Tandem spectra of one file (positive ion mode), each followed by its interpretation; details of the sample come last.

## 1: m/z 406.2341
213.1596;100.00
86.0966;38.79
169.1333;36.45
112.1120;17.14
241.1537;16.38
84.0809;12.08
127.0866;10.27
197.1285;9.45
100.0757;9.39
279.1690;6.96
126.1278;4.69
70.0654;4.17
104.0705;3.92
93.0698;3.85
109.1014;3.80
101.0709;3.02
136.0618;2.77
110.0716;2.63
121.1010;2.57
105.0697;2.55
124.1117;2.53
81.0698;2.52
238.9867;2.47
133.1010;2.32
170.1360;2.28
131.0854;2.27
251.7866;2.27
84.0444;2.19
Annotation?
Likely formula C21H31N3O5 ([M+H]+, ion C21H32N3O5+). Estimated probability 0.94. Elutes at 3.5 min.
Fragment ions: 70.0654: C4H8N+; 84.0809: C5H10N+; 86.0966: C5H12N+; 100.0757: C5H10NO+; 112.1120: C7H14N+; 126.1278: C8H16N+; 127.0866: C6H11N2O+; 169.1333: C9H17N2O+; 197.1285: C10H17N2O2+; 213.1596: C11H21N2O2+; 241.1537: C12H21N2O3+; 279.1690: C15H23N2O3+

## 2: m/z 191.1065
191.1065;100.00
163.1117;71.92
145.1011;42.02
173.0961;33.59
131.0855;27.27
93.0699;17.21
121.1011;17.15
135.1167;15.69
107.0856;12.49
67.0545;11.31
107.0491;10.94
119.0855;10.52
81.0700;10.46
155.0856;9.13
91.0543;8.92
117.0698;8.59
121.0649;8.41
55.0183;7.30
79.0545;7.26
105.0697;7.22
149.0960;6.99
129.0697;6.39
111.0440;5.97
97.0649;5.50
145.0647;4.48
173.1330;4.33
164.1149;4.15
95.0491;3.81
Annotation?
Composition C12H15O2+; not identified further. Estimated probability 1.00. Elutes at 3.5 min.
Fragment ions: 55.0183: C3H3O+; 67.0545: C5H7+; 79.0545: C6H7+; 81.0700: C6H9+; 91.0543: C7H7+; 93.0699: C7H9+; 95.0491: C6H7O+; 97.0649: C6H9O+; 105.0697: C8H9+; 107.0491: C7H7O+; 107.0856: C8H11+; 111.0440: C6H7O2+; 117.0698: C9H9+; 119.0855: C9H11+; 121.0649: C8H9O+; 121.1011: C9H13+; 129.0697: C10H9+; 131.0855: C10H11+; 135.1167: C10H15+; 145.0647: C10H9O+; 145.1011: C11H13+; 149.0960: C10H13O+; 155.0856: C12H11+; 163.1117: C11H15O+; 173.0961: C12H13O+; 191.1065: precursor

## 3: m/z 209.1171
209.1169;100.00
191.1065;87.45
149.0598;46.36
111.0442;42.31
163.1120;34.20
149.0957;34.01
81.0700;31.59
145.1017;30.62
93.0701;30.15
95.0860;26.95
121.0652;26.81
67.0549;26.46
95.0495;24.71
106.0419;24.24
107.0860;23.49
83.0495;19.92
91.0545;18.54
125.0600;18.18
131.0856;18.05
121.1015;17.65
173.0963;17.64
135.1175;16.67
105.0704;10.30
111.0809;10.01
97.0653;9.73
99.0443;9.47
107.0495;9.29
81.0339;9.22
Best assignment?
Composition C12H17O3+; not identified further. Estimated probability 1.00. Elutes at 3.5 min.
Fragment ions: 67.0549: C5H7+; 81.0339: C5H5O+; 81.0700: C6H9+; 83.0495: C5H7O+; 91.0545: C7H7+; 93.0701: C7H9+; 95.0495: C6H7O+; 95.0860: C7H11+; 97.0653: C6H9O+; 99.0443: C5H7O2+; 105.0704: C8H9+; 106.0419: C7H6O+•; 107.0495: C7H7O+; 107.0860: C8H11+; 111.0442: C6H7O2+; 111.0809: C7H11O+; 121.0652: C8H9O+; 121.1015: C9H13+; 125.0600: C7H9O2+; 131.0856: C10H11+; 135.1175: C10H15+; 145.1017: C11H13+; 149.0598: C9H9O2+; 149.0957: C10H13O+; 163.1120: C11H15O+; 173.0963: C12H13O+; 191.1065: C12H15O2+; 209.1169: precursor

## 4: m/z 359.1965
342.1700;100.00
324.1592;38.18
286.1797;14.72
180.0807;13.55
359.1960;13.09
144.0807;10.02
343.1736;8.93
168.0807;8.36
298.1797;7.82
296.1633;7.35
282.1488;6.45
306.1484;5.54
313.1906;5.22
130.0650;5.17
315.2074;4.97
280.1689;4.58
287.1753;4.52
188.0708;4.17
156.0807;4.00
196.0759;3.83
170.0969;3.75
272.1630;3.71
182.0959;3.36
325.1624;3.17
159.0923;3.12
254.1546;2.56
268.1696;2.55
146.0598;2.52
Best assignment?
Likely formula C20H26N2O4 ([M+H]+, ion C20H27N2O4+). Estimated probability 0.90. Elutes at 3.5 min.
Chance of each structure for C20H26N2O4 [M+H]+: 0.17 O=C(O)CCCCCCCC1NC(C(=O)O)Cc2c1[nH]c1ccccc21 (in silico); 0.83 other
Fragment ions: 130.0650: C9H8N+; 144.0807: C10H10N+; 168.0807: C12H10N+; 180.0807: C13H10N+; 188.0708: C11H10NO2+; 280.1689: C19H22NO+; 282.1488: C18H20NO2+; 286.1797: C18H24NO2+; 287.1753: C17H23N2O2+; 296.1633: C19H22NO2+; 298.1797: C19H24NO2+; 306.1484: C20H20NO2+; 313.1906: C19H25N2O2+; 315.2074: C19H27N2O2+; 324.1592: C20H22NO3+; 342.1700: C20H24NO4+; 359.1960: precursor

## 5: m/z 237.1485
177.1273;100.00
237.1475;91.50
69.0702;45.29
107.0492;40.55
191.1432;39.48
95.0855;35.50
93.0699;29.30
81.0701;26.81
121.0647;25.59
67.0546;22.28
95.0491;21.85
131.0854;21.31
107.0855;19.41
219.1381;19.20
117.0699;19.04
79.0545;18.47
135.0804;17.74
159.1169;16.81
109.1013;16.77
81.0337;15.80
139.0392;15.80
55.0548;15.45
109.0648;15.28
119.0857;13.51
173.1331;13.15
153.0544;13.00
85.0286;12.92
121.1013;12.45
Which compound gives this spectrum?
Composition C14H21O3+; not identified further. Estimated probability 1.00. Elutes at 3.5 min.
Fragment ions: 55.0548: C4H7+; 67.0546: C5H7+; 69.0702: C5H9+; 79.0545: C6H7+; 81.0337: C5H5O+; 81.0701: C6H9+; 85.0286: C4H5O2+; 93.0699: C7H9+; 95.0491: C6H7O+; 95.0855: C7H11+; 107.0492: C7H7O+; 107.0855: C8H11+; 109.0648: C7H9O+; 109.1013: C8H13+; 117.0699: C9H9+; 119.0857: C9H11+; 121.0647: C8H9O+; 121.1013: C9H13+; 131.0854: C10H11+; 135.0804: C9H11O+; 139.0392: C7H7O3+; 153.0544: C8H9O3+; 159.1169: C12H15+; 173.1331: C13H17+; 177.1273: C12H17O+; 191.1432: C13H19O+; 219.1381: C14H19O2+; 237.1475: precursor

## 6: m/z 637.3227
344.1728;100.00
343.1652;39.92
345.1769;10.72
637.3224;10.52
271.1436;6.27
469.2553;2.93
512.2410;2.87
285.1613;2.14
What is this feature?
No confident match or formula. Elutes at 3.6 min.

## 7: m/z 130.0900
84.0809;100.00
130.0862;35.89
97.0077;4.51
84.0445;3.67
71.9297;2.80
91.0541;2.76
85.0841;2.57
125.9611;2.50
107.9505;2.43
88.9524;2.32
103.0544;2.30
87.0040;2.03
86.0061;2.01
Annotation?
No annotation. Elutes at 3.6 min.

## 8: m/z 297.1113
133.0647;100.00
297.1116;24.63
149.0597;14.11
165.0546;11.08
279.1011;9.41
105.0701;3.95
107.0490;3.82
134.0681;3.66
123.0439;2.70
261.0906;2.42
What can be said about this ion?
Level 3: related to the [M+H-H2O]+ ion of Enterolactone, O=C1OCC(Cc2cccc(O)c2)C1Cc1cccc(O)c1, with +O (+15.9949 Da). That gives C18H17O4+. Suggests an extra oxygen (hydroxylated or oxidized form). Elutes at 3.6 min.
Fragment ions: 105.0701: C8H9+; 107.0490: C7H7O+; 123.0439: C7H7O2+; 133.0647: C9H9O+; 149.0597: C9H9O2+; 165.0546: C9H9O3+; 261.0906: C18H13O2+; 279.1011: C18H15O3+; 297.1116: precursor

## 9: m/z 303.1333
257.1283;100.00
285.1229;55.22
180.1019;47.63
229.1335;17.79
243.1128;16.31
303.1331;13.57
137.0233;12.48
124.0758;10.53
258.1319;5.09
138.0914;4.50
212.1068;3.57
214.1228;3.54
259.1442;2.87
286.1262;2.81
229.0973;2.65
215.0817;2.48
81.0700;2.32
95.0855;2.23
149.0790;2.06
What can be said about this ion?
Likely formula C16H18N2O4 ([M+H]+, ion C16H19N2O4+). Estimated probability 0.92. Elutes at 3.6 min.
Chance of each structure for C16H18N2O4 [M+H]+: 0.17 C=CC1=C(C)C(=CC2=C(C)C(CCC(=O)O)C(=O)N2)NC1=O; 0.83 other
Fragment ions: 124.0758: C7H10NO+; 137.0233: C7H5O3+; 138.0914: C8H12NO+; 180.1019: C10H14NO2+; 229.1335: C14H17N2O+; 243.1128: C14H15N2O2+; 257.1283: C15H17N2O2+; 285.1229: C16H17N2O3+; 303.1331: precursor

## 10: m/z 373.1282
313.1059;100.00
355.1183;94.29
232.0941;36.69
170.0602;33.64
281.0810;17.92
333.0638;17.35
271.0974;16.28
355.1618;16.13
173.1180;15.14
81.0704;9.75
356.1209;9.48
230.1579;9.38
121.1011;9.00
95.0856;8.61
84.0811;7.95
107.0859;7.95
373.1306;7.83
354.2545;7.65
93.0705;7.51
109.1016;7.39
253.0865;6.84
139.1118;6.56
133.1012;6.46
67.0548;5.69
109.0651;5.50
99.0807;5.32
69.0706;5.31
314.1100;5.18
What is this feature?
Best ion formula, uncertain: C20H21O7+. Estimated probability 0.66. Elutes at 3.6 min.
Fragment ions: 67.0548: C5H7+; 69.0706: C5H9+; 81.0704: C6H9+; 93.0705: C7H9+; 95.0856: C7H11+; 99.0807: C6H11O+; 107.0859: C8H11+; 109.0651: C7H9O+; 109.1016: C8H13+; 121.1011: C9H13+; 133.1012: C10H13+; 139.1118: C9H15O+; 253.0865: C16H13O3+; 271.0974: C16H15O4+; 281.0810: C17H13O4+; 313.1059: C18H17O5+; 355.1183: C20H19O6+; 373.1306: precursor

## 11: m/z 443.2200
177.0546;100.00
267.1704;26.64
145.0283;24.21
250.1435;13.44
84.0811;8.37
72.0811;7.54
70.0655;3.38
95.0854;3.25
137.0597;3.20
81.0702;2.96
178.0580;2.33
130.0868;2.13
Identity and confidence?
Composition C24H31N2O6+; not identified further. Likely class: Cinnamic acids and derivatives. Estimated probability 0.95. Elutes at 3.6 min.
Fragment ions: 72.0811: C4H10N+; 84.0811: C5H10N+; 145.0283: C9H5O2+; 177.0546: C10H9O3+; 250.1435: C14H20NO3+; 267.1704: C14H23N2O3+

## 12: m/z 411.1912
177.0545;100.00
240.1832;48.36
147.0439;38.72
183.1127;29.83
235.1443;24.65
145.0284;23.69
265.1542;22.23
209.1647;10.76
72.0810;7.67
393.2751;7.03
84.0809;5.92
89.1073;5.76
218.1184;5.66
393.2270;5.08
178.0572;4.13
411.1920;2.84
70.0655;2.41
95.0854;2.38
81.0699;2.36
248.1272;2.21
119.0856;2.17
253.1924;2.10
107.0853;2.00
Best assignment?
Likely formula C23H26N2O5 ([M+H]+, ion C23H27N2O5+). Likely class: Cinnamic acids and derivatives. Estimated probability 0.98. Elutes at 3.6 min.
Chance of each structure for C23H26N2O5 [M+H]+: 0.44 COc1cc(C=CC(=O)NCCCCNC(=O)C=Cc2ccc(O)cc2)ccc1O; 0.04 Coumaroyl feruloylputrescine, COc1cc(C=CC(=O)N(CCCCN)C(=O)C=Cc2ccc(O)cc2)ccc1O; 0.52 other
Fragment ions: 72.0810: C4H10N+; 84.0809: C5H10N+; 89.1073: C4H13N2+; 145.0284: C9H5O2+; 147.0439: C9H7O2+; 177.0545: C10H9O3+; 183.1127: C9H15N2O2+; 209.1647: C12H21N2O+; 218.1184: C13H16NO2+; 235.1443: C13H19N2O2+; 265.1542: C14H21N2O3+; 411.1920: precursor

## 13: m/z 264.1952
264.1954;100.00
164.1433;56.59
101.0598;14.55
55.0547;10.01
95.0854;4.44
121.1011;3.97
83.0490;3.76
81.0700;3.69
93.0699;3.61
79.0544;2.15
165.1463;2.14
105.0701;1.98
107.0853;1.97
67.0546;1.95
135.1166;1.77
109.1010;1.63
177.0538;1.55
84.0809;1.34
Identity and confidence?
Composition C16H26NO2+; not identified further. Estimated probability 0.99. Elutes at 3.6 min.
Fragment ions: 55.0547: C4H7+; 81.0700: C6H9+; 83.0490: C5H7O+; 93.0699: C7H9+; 95.0854: C7H11+; 101.0598: C5H9O2+; 121.1011: C9H13+; 164.1433: C11H18N+; 264.1954: precursor

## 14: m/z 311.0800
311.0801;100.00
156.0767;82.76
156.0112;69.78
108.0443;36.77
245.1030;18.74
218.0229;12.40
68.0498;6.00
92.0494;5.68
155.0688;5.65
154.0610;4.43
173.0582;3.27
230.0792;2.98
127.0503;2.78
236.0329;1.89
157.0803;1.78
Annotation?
Level 2: Sulfadimethoxine | C12H14N4O4S | [M+H]+ | COc1nc(NS(=O)(=O)c2ccc(N)cc2)cc(OC)n1 Ambiguous: Sulfadoxine (COc1ncnc(NS(=O)(=O)c2ccc(N)cc2)c1OC) fits too. Belongs to Benzenoids / Benzene and substituted derivatives. Elutes at 3.6 min.
Fragment ions: 92.0494: C6H6N+; 108.0443: C6H6NO+; 127.0503: C5H7N2O2+; 154.0610: C6H8N3O2+; 156.0112: C6H6NO2S+; 156.0767: C6H10N3O2+; 218.0229: C6H8N3O4S+; 245.1030: C12H13N4O2+; 311.0801: precursor

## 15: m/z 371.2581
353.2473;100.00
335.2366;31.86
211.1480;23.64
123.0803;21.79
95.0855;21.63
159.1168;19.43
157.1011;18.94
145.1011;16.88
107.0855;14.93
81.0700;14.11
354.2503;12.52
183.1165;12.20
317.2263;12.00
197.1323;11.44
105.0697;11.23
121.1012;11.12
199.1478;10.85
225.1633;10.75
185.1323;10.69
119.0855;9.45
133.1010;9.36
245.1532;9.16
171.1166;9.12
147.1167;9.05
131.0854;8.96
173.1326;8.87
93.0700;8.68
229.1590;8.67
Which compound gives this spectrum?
Unknown. Elutes at 3.6 min.

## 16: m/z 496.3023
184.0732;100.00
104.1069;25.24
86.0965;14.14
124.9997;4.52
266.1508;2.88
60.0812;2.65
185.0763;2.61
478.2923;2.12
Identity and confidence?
Lipid PC 15:0 (C23H46NO8P, [M+H]+); chains and positions are not fixed. Estimated probability 0.95. Elutes at 3.7 min.
Fragment ions: 86.0965: C5H12N+; 104.1069: C5H14NO+; 124.9997: C2H6O4P+; 184.0732: C5H15NO4P+

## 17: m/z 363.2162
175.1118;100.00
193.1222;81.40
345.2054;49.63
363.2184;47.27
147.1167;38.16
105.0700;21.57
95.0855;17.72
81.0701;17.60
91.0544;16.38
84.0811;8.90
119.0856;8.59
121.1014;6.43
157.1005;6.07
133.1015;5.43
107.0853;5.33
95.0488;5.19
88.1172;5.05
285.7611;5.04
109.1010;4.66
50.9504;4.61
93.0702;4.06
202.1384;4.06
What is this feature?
Composition C21H31O5+; not identified further. Estimated probability 1.00. Elutes at 3.7 min.
Chance of each structure for C21H30O5 [M+H]+: 0.12 Poststerone, CC(=O)C1CCC2(O)C3=CC(=O)C4CC(O)C(O)CC4(C)C3CCC12C; 0.11 Chaetopenoid D, CCC(C=CC=CC(=O)OC1C=CC2=CC(O)C(O)CC2(C)C1C)CO; 0.77 other
Fragment ions: 81.0701: C6H9+; 91.0544: C7H7+; 93.0702: C7H9+; 95.0488: C6H7O+; 95.0855: C7H11+; 105.0700: C8H9+; 107.0853: C8H11+; 109.1010: C8H13+; 119.0856: C9H11+; 121.1014: C9H13+; 133.1015: C10H13+; 147.1167: C11H15+; 157.1005: C12H13+; 175.1118: C12H15O+; 193.1222: C12H17O2+; 345.2054: C21H29O4+; 363.2184: precursor

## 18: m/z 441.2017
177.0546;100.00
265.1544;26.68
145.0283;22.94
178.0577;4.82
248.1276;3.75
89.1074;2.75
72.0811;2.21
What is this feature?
C24H28N2O6, seen as [M+H]+. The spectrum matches Diferuloyl putrescine, COc1cc(C=CC(=O)NCCCCNC(=O)C=Cc2ccc(O)c(OC)c2)ccc1O (MSI level 2). Class: Benzenoids > Phenols. Elutes at 3.7 min.
Fragment ions: 145.0283: C9H5O2+; 177.0546: C10H9O3+ feruloyl acylium; 248.1276: C14H18NO3+ (*CCCCNC(=O)C=Cc1ccc(O)c(OC)c1); 265.1544: C14H21N2O3+ (*NCCCCNC(=O)C=Cc1ccc(O)c(OC)c1)

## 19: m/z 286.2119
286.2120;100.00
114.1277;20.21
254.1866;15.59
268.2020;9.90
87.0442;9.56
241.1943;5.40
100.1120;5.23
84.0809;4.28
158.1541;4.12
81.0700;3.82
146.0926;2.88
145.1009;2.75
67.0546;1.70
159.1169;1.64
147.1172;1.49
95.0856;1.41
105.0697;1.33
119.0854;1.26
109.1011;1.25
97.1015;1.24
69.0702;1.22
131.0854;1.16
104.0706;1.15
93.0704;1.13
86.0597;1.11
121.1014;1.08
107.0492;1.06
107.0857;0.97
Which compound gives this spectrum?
Formula only (level 4): C14H27N3O3, [M+H]+. Elutes at 3.7 min.
Fragment ions: 67.0546: C5H7+; 69.0702: C5H9+; 81.0700: C6H9+; 84.0809: C5H10N+; 86.0597: C4H8NO+; 87.0442: C4H7O2+; 93.0704: C7H9+; 95.0856: C7H11+; 97.1015: C7H13+; 100.1120: C6H14N+; 104.0706: C4H10NO2+; 105.0697: C8H9+; 107.0492: C7H7O+; 107.0857: C8H11+; 109.1011: C8H13+; 114.1277: C7H16N+; 119.0854: C9H11+; 121.1014: C9H13+; 131.0854: C10H11+; 145.1009: C11H13+; 146.0926: C5H12N3O2+; 147.1172: C11H15+; 158.1541: C9H20NO+; 159.1169: C12H15+; 254.1866: C13H24N3O2+; 268.2020: C14H26N3O2+; 286.2120: precursor

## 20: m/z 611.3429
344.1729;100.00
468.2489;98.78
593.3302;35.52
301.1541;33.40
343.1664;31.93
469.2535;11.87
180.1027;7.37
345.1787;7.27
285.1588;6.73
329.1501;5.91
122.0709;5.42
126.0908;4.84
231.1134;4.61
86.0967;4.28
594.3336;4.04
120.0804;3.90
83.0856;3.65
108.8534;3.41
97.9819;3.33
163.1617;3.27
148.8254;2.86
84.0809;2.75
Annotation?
Likely formula C33H46N4O7 ([M+H]+, ion C33H47N4O7+). Likely class: Tetrapyrroles and derivatives. Estimated probability 0.95. Elutes at 3.7 min.
Fragment ions: 86.0967: C5H12N+; 122.0709: C6H8N3+; 126.0908: C7H12NO+; 180.1027: C10H14NO2+; 231.1134: C13H15N2O2+; 285.1588: C17H21N2O2+; 301.1541: C17H21N2O3+; 329.1501: C18H21N2O4+; 343.1664: C19H23N2O4+; 344.1729: C19H24N2O4+•; 468.2489: C26H34N3O5+

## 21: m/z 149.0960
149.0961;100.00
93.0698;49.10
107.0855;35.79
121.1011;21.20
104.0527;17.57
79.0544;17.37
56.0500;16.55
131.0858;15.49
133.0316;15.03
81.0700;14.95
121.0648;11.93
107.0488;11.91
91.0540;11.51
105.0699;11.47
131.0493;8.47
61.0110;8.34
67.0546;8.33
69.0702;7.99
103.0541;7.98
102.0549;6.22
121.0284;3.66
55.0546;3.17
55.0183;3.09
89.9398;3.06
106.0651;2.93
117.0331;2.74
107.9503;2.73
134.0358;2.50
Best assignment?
Composition C10H13O+; not identified further. Estimated probability 1.00. Elutes at 3.7 min.
Chance of each structure for C10H14O2 [M+H-H2O]+: 0.04 4-cyclohexa-1,5-dien-1-ylbutanoic acid, O=C(O)CCCC1=CCCC=C1; 0.96 other
Fragment ions: 55.0183: C3H3O+; 55.0546: C4H7+; 67.0546: C5H7+; 69.0702: C5H9+; 79.0544: C6H7+; 81.0700: C6H9+; 91.0540: C7H7+; 93.0698: C7H9+; 103.0541: C8H7+; 105.0699: C8H9+; 107.0488: C7H7O+; 107.0855: C8H11+; 121.0648: C8H9O+; 121.1011: C9H13+; 131.0858: C10H11+; 149.0961: precursor

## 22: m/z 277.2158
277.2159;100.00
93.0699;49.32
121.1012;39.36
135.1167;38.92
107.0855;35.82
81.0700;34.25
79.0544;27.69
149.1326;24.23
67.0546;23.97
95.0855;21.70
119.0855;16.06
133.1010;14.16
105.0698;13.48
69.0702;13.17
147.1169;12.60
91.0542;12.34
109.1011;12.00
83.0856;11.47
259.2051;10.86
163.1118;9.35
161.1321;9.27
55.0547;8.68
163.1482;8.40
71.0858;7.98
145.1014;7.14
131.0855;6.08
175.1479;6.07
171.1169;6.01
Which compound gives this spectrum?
Composition C18H29O2+; not identified further. Estimated probability 1.00. Elutes at 3.8 min.
Fragment ions: 55.0547: C4H7+; 67.0546: C5H7+; 69.0702: C5H9+; 71.0858: C5H11+; 79.0544: C6H7+; 81.0700: C6H9+; 83.0856: C6H11+; 91.0542: C7H7+; 93.0699: C7H9+; 95.0855: C7H11+; 105.0698: C8H9+; 107.0855: C8H11+; 109.1011: C8H13+; 119.0855: C9H11+; 121.1012: C9H13+; 131.0855: C10H11+; 133.1010: C10H13+; 135.1167: C10H15+; 145.1014: C11H13+; 147.1169: C11H15+; 149.1326: C11H17+; 161.1321: C12H17+; 163.1118: C11H15O+; 163.1482: C12H19+; 175.1479: C13H19+; 259.2051: C18H27O+; 277.2159: precursor

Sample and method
Organism: Mus musculus
Instrument: Q Exactive
Latitude and longitude as deposited: 42.06 N, 87.67 W
Sleep: sleep deprivation
Strain: C57BL/6N
Method: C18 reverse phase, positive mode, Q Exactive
Treatment: MV
Time: pre sleep deprivation
Extract: methanol-water (1:1)
Material: stool
Dataset: ONR Primary - Stool
Repository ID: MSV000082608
